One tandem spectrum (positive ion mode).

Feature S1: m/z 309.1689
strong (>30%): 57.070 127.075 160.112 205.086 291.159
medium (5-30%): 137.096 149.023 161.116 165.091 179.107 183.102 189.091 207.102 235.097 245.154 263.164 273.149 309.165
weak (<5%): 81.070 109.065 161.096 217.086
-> The ion is C17H25O5+. Elutes at 3.5 min.

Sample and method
Source given for the study: environmental samples
MS platform: Q Exactive
Preparation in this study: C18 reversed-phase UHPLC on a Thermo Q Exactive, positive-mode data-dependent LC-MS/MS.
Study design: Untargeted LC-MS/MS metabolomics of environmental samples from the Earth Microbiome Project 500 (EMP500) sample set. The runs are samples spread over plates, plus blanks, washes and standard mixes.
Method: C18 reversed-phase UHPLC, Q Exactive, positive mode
Title: EMP 500 Metabolomics
Tags: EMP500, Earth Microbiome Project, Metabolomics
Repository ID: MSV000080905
